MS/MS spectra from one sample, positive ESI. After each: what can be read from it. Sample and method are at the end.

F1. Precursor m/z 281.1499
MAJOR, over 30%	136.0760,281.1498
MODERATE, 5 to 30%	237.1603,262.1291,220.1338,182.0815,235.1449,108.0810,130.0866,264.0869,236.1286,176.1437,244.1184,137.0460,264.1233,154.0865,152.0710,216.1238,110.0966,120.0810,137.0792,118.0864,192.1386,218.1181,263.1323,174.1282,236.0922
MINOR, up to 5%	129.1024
The ion is C14H21N2O4+. Class: Carboxylic acids and derivatives. Confidence 0.99. Retention time: 0.7 min.
Annotated peaks: 108.0810: C7H10N+ | 110.0966: C7H12N+ | 118.0864: C5H12NO2+ | 129.1024: C6H13N2O+ | 130.0866: C6H12NO2+ | 136.0760: C8H10NO+ | 152.0710: C8H10NO2+ | 154.0865: C8H12NO2+ | 174.1282: C12H16N+ | 176.1437: C12H18N+ | 182.0815: C9H12NO3+ | 192.1386: C12H18NO+ | 216.1238: C10H18NO4+ | 218.1181: C13H16NO2+ | 220.1338: C13H18NO2+ | 235.1449: C13H19N2O2+ | 236.0922: C12H14NO4+ | 236.1286: C13H18NO3+ | 237.1603: C13H21N2O2+ | 264.1233: C14H18NO4+ | 281.1498: C14H21N2O4+ (precursor)

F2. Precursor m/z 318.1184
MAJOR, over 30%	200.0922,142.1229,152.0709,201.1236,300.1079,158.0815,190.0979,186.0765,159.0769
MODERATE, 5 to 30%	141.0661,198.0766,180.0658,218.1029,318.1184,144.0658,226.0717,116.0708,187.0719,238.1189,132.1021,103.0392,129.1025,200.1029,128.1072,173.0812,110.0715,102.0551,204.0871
C13H20NO8+; most likely C13H19NO8 as [M+H]+. No structure assigned. Confidence 0.85. Retention time: 0.7 min.
Annotated peaks: 102.0551: C4H8NO2+ | 103.0392: C4H7O3+ | 116.0708: C5H10NO2+ | 128.1072: C7H14NO+ | 132.1021: C6H14NO2+ | 142.1229: C8H16NO+ | 144.0658: C6H10NO3+ | 152.0709: C8H10NO2+ | 158.0815: C7H12NO3+ | 173.0812: C8H13O4+ | 180.0658: C9H10NO3+ | 186.0765: C8H12NO4+ | 198.0766: C9H12NO4+ | 200.0922: C9H14NO4+ | 204.0871: C8H14NO5+ | 218.1029: C9H16NO5+ | 226.0717: C10H12NO5+ | 300.1079: C13H18NO7+ | 318.1184: C13H20NO8+ (precursor)

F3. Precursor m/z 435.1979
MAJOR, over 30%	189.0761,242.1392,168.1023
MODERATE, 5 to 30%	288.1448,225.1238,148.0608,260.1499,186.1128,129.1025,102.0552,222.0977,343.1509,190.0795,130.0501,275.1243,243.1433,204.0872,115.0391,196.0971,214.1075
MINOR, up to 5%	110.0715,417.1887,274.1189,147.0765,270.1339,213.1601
C18H31N2O10+; most likely C18H30N2O10 as [M+H]+. No structure assigned. Confidence 0.87. Retention time: 1.7 min.
Annotated peaks: 102.0552: C4H8NO2+ | 115.0391: C5H7O3+ | 129.1025: C6H13N2O+ | 130.0501: C5H8NO3+ | 147.0765: C5H11N2O3+ | 148.0608: C5H10NO4+ | 168.1023: C9H14NO2+ | 186.1128: C9H16NO3+ | 189.0761: C8H13O5+ | 196.0971: C10H14NO3+ | 204.0872: C8H14NO5+ | 214.1075: C10H16NO4+ | 222.0977: C8H16NO6+ | 225.1238: C11H17N2O3+ | 242.1392: C12H20NO4+ | 260.1499: C12H22NO5+ | 275.1243: C11H19N2O6+ | 288.1448: C13H22NO6+ | 343.1509: C15H23N2O7+ | 417.1887: C18H29N2O9+

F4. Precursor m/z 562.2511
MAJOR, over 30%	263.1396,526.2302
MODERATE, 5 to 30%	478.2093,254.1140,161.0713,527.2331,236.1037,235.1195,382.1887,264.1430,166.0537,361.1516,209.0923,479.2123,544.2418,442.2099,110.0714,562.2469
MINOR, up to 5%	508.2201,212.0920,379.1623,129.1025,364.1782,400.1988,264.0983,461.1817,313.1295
C26H36N5O9+; most likely C26H35N5O9 as [M+H]+. No structure assigned. Class: Carboxylic acids and derivatives. Confidence 0.97. Retention time: 1.3 min.
Annotated peaks: 110.0714: C5H8N3+ | 161.0713: C9H9N2O+ | 209.0923: C10H13N2O3+ | 212.0920: C10H14NO4+ | 235.1195: C11H15N4O2+ | 236.1037: C11H14N3O3+ | 254.1140: C11H16N3O4+ | 263.1396: C14H19N2O3+ | 361.1516: C17H21N4O5+ | 382.1887: C20H24N5O3+ | 442.2099: C22H28N5O5+ | 508.2201: C26H30N5O6+ | 526.2302: C26H32N5O7+ | 544.2418: C26H34N5O8+ | 562.2469: C26H36N5O9+ (precursor)

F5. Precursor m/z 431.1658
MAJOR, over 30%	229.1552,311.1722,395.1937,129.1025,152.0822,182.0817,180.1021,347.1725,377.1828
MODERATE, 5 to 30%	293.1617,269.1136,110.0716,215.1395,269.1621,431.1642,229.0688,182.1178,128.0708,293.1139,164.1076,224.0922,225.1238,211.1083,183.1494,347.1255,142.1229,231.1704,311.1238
C18H27N2O10+; most likely C18H26N2O10 as [M+H]+. No structure assigned. Class: Carboxylic acids and derivatives. Confidence 0.91. Retention time: 0.7 min.
Annotated peaks: 128.0708: C6H10NO2+ | 129.1025: C6H13N2O+ | 142.1229: C8H16NO+ | 164.1076: C10H14NO+ | 180.1021: C10H14NO2+ | 182.0817: C9H12NO3+ | 182.1178: C10H16NO2+ | 183.1494: C10H19N2O+ | 211.1083: C10H15N2O3+ | 215.1395: C10H19N2O3+ | 224.0922: C11H14NO4+ | 225.1238: C11H17N2O3+ | 229.1552: C11H21N2O3+ | 231.1704: C11H23N2O3+ | 269.1136: C12H17N2O5+ | 269.1621: C14H23NO4+• | 293.1139: C14H17N2O5+ | 293.1617: C16H23NO4+• | 311.1238: C14H19N2O6+ | 311.1722: C16H25NO5+• | 347.1255: C17H19N2O6+ | 431.1642: C18H27N2O10+ (precursor)

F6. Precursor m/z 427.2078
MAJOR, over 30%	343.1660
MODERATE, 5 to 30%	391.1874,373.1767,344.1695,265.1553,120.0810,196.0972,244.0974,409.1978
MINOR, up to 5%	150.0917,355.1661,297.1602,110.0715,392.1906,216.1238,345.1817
C20H31N2O8+; most likely C20H30N2O8 as [M+H]+. No structure assigned. Confidence 0.94. Retention time: 1.6 min.
Annotated peaks: 150.0917: C9H12NO+ | 196.0972: C10H14NO3+ | 265.1553: C14H21N2O3+ | 343.1660: C19H23N2O4+ | 355.1661: C20H23N2O4+ | 373.1767: C20H25N2O5+ | 391.1874: C20H27N2O6+ | 409.1978: C20H29N2O7+

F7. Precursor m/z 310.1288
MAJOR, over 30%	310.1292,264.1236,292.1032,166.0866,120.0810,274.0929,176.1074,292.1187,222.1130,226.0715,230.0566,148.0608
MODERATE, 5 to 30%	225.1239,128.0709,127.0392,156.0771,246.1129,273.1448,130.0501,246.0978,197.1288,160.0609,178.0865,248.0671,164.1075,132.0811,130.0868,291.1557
C15H20NO6+; most likely C15H19NO6 as [M+H]+. No structure assigned. Class: Carboxylic acids and derivatives. Confidence 0.93. Retention time: 0.8 min.
Structure candidates for C15H19NO6 [M+H]+, most likely first: 21% CC(=O)OC(C)C(NC(Cc1ccccc1)C(=O)O)C(=O)O | 7% O=C(O)CCCC(NC(Cc1ccccc1)C(=O)O)C(=O)O (in silico) | 72% other
Annotated peaks: 127.0392: C6H7O3+ | 128.0709: C6H10NO2+ | 130.0501: C5H8NO3+ | 130.0868: C6H12NO2+ | 132.0811: C9H10N+ | 148.0608: C5H10NO4+ | 160.0609: C6H10NO4+ | 164.1075: C10H14NO+ | 166.0866: C9H12NO2+ | 176.1074: C11H14NO+ | 178.0865: C10H12NO2+ | 222.1130: C12H16NO3+ | 226.0715: C10H12NO5+ | 230.0566: C13H10O4+• | 246.0978: C10H16NO6+ | 246.1129: C14H16NO3+ | 264.1236: C14H18NO4+ | 292.1187: C15H18NO5+ | 310.1292: C15H20NO6+ (precursor)

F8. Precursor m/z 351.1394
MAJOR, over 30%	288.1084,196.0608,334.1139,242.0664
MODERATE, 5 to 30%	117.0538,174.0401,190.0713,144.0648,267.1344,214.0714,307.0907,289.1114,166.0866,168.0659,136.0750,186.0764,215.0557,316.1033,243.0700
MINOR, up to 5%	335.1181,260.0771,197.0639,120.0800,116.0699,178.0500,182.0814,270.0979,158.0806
C13H23N2O9+; most likely C13H19NO9 as [M+NH4]+. No structure assigned. Confidence 0.91. Retention time: 1.3 min.
Annotated peaks: 116.0699: C5H10NO2+ | 117.0538: C5H9O3+ | 136.0750: C8H10NO+ | 144.0648: C6H10NO3+ | 166.0866: C9H12NO2+ | 168.0659: C8H10NO3+ | 174.0401: C6H8NO5+ | 178.0500: C9H8NO3+ | 186.0764: C8H12NO4+ | 190.0713: C7H12NO5+ | 214.0714: C9H12NO5+ | 215.0557: C9H11O6+ | 242.0664: C10H12NO6+ | 260.0771: C10H14NO7+ | 288.1084: C12H18NO7+ | 316.1033: C13H18NO8+ | 334.1139: C13H20NO9+

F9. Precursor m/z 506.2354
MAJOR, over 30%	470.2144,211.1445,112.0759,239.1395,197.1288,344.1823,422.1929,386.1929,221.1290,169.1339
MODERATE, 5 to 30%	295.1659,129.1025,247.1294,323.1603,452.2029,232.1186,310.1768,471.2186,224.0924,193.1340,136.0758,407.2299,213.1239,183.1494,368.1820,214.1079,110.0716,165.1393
C21H36N3O11+; most likely C21H35N3O11 as [M+H]+. No structure assigned. Confidence 0.90. Retention time: 1.7 min.
Annotated peaks: 110.0716: C5H8N3+ | 112.0759: C6H10NO+ | 129.1025: C6H13N2O+ | 136.0758: C8H10NO+ | 165.1393: C10H17N2+ | 169.1339: C9H17N2O+ | 183.1494: C10H19N2O+ | 193.1340: C11H17N2O+ | 197.1288: C10H17N2O2+ | 211.1445: C11H19N2O2+ | 213.1239: C10H17N2O3+ | 214.1079: C10H16NO4+ | 221.1290: C12H17N2O2+ | 224.0924: C11H14NO4+ | 232.1186: C10H18NO5+ | 239.1395: C12H19N2O3+ | 247.1294: C10H19N2O5+ | 295.1659: C15H23N2O4+ | 310.1768: C15H24N3O4+ | 323.1603: C16H23N2O5+ | 344.1823: C15H26N3O6+ | 368.1820: C17H26N3O6+ | 386.1929: C17H28N3O7+ | 422.1929: C20H28N3O7+ | 452.2029: C21H30N3O8+ | 470.2144: C21H32N3O9+

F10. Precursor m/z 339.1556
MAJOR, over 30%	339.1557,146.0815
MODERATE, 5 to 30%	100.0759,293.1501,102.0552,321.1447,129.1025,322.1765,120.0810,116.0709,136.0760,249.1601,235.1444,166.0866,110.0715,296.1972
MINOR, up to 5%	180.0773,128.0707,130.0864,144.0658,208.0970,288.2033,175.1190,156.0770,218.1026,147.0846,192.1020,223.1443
C16H23N2O6+; most likely C16H22N2O6 as [M+H]+. No structure assigned. Confidence 0.94. Retention time: 1.8 min.
Annotated peaks: 100.0759: C5H10NO+ | 102.0552: C4H8NO2+ | 116.0709: C5H10NO2+ | 128.0707: C6H10NO2+ | 129.1025: C6H13N2O+ | 130.0864: C6H12NO2+ | 136.0760: C8H10NO+ | 144.0658: C6H10NO3+ | 146.0815: C6H12NO3+ | 166.0866: C9H12NO2+ | 192.1020: C11H14NO2+ | 208.0970: C11H14NO3+ | 218.1026: C9H16NO5+ | 235.1444: C13H19N2O2+ | 249.1601: C14H21N2O2+ | 293.1501: C15H21N2O4+ | 321.1447: C16H21N2O5+ | 339.1557: C16H23N2O6+ (precursor)

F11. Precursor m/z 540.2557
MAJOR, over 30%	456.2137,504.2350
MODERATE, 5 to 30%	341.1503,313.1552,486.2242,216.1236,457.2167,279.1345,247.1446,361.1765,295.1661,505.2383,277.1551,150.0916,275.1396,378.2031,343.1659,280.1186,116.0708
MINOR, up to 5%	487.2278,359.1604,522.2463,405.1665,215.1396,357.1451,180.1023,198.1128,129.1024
C25H38N3O10+; most likely C25H37N3O10 as [M+H]+. No structure assigned. Confidence 0.91. Retention time: 1.7 min.
Annotated peaks: 116.0708: C5H10NO2+ | 129.1024: C6H13N2O+ | 150.0916: C9H12NO+ | 180.1023: C10H14NO2+ | 198.1128: C10H16NO3+ | 215.1396: C10H19N2O3+ | 216.1236: C10H18NO4+ | 247.1446: C14H19N2O2+ | 275.1396: C15H19N2O3+ | 277.1551: C15H21N2O3+ | 279.1345: C14H19N2O4+ | 280.1186: C14H18NO5+ | 295.1661: C15H23N2O4+ | 313.1552: C18H21N2O3+ | 343.1659: C19H23N2O4+ | 359.1604: C19H23N2O5+ | 361.1765: C19H25N2O5+ | 378.2031: C19H28N3O5+ | 405.1665: C20H25N2O7+ | 456.2137: C24H30N3O6+ | 486.2242: C25H32N3O7+ | 504.2350: C25H34N3O8+ | 522.2463: C25H36N3O9+

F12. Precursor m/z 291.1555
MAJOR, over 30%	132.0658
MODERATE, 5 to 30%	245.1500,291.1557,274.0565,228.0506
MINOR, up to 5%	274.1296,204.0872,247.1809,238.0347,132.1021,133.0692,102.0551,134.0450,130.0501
The ion is C12H23N2O6+. Class: Carboxylic acids and derivatives. Confidence 1.00. Retention time: 0.9 min.
Annotated peaks: 132.0658: C5H10NO3+ | 204.0872: C8H14NO5+ | 245.1500: C11H21N2O4+ | 274.1296: C12H20NO6+ | 291.1557: C12H23N2O6+ (precursor)

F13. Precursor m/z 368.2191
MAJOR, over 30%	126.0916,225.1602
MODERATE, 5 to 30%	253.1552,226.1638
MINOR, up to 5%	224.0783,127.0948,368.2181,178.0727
C18H30N3O5+; most likely C18H29N3O5 as [M+H]+. No structure assigned. Confidence 0.97. Retention time: 1.6 min.
Annotated peaks: 126.0916: C7H12NO+ | 225.1602: C12H21N2O2+ | 253.1552: C13H21N2O3+ | 368.2181: C18H30N3O5+ (precursor)

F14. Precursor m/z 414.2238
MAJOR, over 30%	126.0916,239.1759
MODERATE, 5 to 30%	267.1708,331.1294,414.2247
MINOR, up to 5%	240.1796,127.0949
The ion is C19H32N3O7+. This ion alone may not settle the call. Confidence 0.93. Retention time: 1.1 min.
Annotated peaks: 126.0916: C7H12NO+ | 239.1759: C13H23N2O2+ | 267.1708: C14H23N2O3+ | 414.2247: C19H32N3O7+ (precursor)

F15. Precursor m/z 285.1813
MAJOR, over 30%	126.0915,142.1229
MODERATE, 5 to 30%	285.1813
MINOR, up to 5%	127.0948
C14H25N2O4+; most likely C14H24N2O4 as [M+H]+. No structure assigned. Confidence 0.95. Retention time: 1.4 min.
Annotated peaks: 126.0915: C7H12NO+ | 142.1229: C8H16NO+ | 285.1813: C14H25N2O4+ (precursor)

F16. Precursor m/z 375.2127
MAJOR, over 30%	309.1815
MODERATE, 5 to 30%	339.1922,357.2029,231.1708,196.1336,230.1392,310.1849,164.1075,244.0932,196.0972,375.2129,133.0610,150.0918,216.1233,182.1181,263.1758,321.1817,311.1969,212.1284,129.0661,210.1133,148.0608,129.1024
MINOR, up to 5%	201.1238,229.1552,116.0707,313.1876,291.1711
C17H31N2O7+; most likely C17H30N2O7 as [M+H]+. No structure assigned. Confidence 0.77. Retention time: 0.9 min.
Annotated peaks: 116.0707: C5H10NO2+ | 129.0661: C5H9N2O2+ | 129.1024: C6H13N2O+ | 133.0610: C4H9N2O3+ | 148.0608: C5H10NO4+ | 150.0918: C9H12NO+ | 164.1075: C10H14NO+ | 182.1181: C10H16NO2+ | 196.0972: C10H14NO3+ | 196.1336: C11H18NO2+ | 201.1238: C9H17N2O3+ | 210.1133: C11H16NO3+ | 212.1284: C11H18NO3+ | 216.1233: C10H18NO4+ | 229.1552: C11H21N2O3+ | 230.1392: C11H20NO4+ | 231.1708: C11H23N2O3+ | 263.1758: C15H23N2O2+ | 291.1711: C16H23N2O3+ | 309.1815: C16H25N2O4+ | 311.1969: C16H27N2O4+ | 321.1817: C17H25N2O4+ | 339.1922: C17H27N2O5+ | 357.2029: C17H29N2O6+ | 375.2129: C17H31N2O7+ (precursor)

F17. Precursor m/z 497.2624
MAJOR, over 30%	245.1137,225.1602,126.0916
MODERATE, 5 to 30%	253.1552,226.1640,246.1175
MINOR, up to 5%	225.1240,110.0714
Unknown. Retention time: 1.4 min.

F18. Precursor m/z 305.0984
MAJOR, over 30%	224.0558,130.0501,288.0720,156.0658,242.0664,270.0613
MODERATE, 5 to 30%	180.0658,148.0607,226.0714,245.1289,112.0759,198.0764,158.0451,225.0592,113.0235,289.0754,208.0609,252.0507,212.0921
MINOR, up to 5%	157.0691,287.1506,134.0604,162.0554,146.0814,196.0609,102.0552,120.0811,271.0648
C11H17N2O8+; most likely C11H13NO8 as [M+NH4]+. No structure assigned. Confidence 0.94. Retention time: 1.5 min.
Annotated peaks: 112.0759: C6H10NO+ | 113.0235: C5H5O3+ | 130.0501: C5H8NO3+ | 134.0604: C8H8NO+ | 146.0814: C6H12NO3+ | 148.0607: C5H10NO4+ | 156.0658: C7H10NO3+ | 158.0451: C6H8NO4+ | 162.0554: C9H8NO2+ | 180.0658: C9H10NO3+ | 196.0609: C9H10NO4+ | 198.0764: C9H12NO4+ | 208.0609: C10H10NO4+ | 212.0921: C10H14NO4+ | 224.0558: C10H10NO5+ | 226.0714: C10H12NO5+ | 242.0664: C10H12NO6+ | 252.0507: C11H10NO6+ | 270.0613: C11H12NO7+ | 288.0720: C11H14NO8+

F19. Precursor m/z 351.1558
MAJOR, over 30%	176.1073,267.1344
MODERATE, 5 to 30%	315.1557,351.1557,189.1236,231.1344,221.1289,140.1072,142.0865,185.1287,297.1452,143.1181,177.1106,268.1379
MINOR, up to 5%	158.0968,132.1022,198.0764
C17H23N2O6+; most likely C17H22N2O6 as [M+H]+. No structure assigned. Class: Carboxylic acids and derivatives. Confidence 0.91. Retention time: 0.8 min.
Annotated peaks: 132.1022: C6H14NO2+ | 140.1072: C8H14NO+ | 142.0865: C7H12NO2+ | 143.1181: C7H15N2O+ | 158.0968: C11H12N+ | 176.1073: C11H14NO+ | 185.1287: C9H17N2O2+ | 189.1236: C8H17N2O3+ | 221.1289: C12H17N2O2+ | 231.1344: C10H19N2O4+ | 267.1344: C13H19N2O4+ | 297.1452: C14H21N2O5+ | 351.1557: C17H23N2O6+ (precursor)

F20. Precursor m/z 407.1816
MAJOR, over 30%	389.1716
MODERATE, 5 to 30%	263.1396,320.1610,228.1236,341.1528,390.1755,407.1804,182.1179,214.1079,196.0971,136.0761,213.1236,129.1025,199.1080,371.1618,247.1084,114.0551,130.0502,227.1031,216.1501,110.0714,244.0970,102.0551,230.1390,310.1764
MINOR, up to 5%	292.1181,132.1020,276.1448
Ion formula probably C20H27N2O7+. Confidence 0.75. Retention time: 1.2 min.
Annotated peaks: 102.0551: C4H8NO2+ | 114.0551: C5H8NO2+ | 129.1025: C6H13N2O+ | 130.0502: C5H8NO3+ | 132.1020: C6H14NO2+ | 136.0761: C8H10NO+ | 182.1179: C10H16NO2+ | 196.0971: C10H14NO3+ | 199.1080: C9H15N2O3+ | 213.1236: C10H17N2O3+ | 214.1079: C10H16NO4+ | 227.1031: C10H15N2O4+ | 228.1236: C11H18NO4+ | 230.1390: C11H20NO4+ | 244.0970: C14H14NO3+ | 247.1084: C13H15N2O3+ | 263.1396: C14H19N2O3+ | 276.1448: C12H22NO6+ | 292.1181: C15H18NO5+ | 320.1610: C18H24O5+• | 371.1618: C20H23N2O5+ | 389.1716: C20H25N2O6+ | 407.1804: C20H27N2O7+ (precursor)

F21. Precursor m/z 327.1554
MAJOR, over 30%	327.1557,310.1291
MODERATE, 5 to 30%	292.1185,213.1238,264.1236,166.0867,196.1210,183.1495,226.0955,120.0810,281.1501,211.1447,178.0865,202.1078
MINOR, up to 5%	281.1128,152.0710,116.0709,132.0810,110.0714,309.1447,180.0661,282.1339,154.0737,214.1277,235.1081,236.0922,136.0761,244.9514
The ion is C15H23N2O6+. Confidence 0.97. Retention time: 0.9 min.
Annotated peaks: 116.0709: C5H10NO2+ | 132.0810: C9H10N+ | 136.0761: C8H10NO+ | 152.0710: C8H10NO2+ | 166.0867: C9H12NO2+ | 178.0865: C10H12NO2+ | 180.0661: C9H10NO3+ | 183.1495: C10H19N2O+ | 196.1210: C10H16N2O2+• | 202.1078: C9H16NO4+ | 211.1447: C11H19N2O2+ | 213.1238: C10H17N2O3+ | 226.0955: C10H14N2O4+• | 235.1081: C12H15N2O3+ | 236.0922: C12H14NO4+ | 264.1236: C14H18NO4+ | 281.1128: C13H17N2O5+ | 281.1501: C14H21N2O4+ | 282.1339: C14H20NO5+ | 292.1185: C15H18NO5+ | 309.1447: C15H21N2O5+ | 310.1291: C15H20NO6+ | 327.1557: C15H23N2O6+ (precursor)

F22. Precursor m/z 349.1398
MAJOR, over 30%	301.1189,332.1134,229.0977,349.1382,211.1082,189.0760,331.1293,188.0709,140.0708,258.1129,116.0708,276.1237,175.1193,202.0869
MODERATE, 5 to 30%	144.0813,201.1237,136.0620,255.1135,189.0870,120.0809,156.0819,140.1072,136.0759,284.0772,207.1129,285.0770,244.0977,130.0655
The ion is C17H21N2O6+. Confidence 1.00. Retention time: 0.8 min.
Annotated peaks: 116.0708: C5H10NO2+ | 130.0655: C9H8N+ | 136.0759: C8H10NO+ | 140.0708: C7H10NO2+ | 140.1072: C8H14NO+ | 144.0813: C10H10N+ | 188.0709: C11H10NO2+ | 189.0760: C8H13O5+ | 189.0870: C7H13N2O4+ | 201.1237: C9H17N2O3+ | 202.0869: C12H12NO2+ | 207.1129: C11H15N2O2+ | 211.1082: C10H15N2O3+ | 229.0977: C13H13N2O2+ | 244.0977: C14H14NO3+ | 255.1135: C15H15N2O2+ | 258.1129: C15H16NO3+ | 276.1237: C15H18NO4+ | 285.0770: C16H13O5+ | 301.1189: C16H17N2O4+ | 331.1293: C17H19N2O5+ | 332.1134: C17H18NO6+ | 349.1382: C17H21N2O6+ (precursor)

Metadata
Species: Bacillus sp. YR335
Instrument: Q Exactive
Preparation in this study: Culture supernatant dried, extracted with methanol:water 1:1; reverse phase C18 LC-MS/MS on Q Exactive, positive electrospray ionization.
Medium: R2A
Method: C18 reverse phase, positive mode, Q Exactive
Material: culture supernatant
Strain: Bacillus sp. YR335
Extract: methanol-water (1:1)
Project: Populus trees 153 microbial isolates
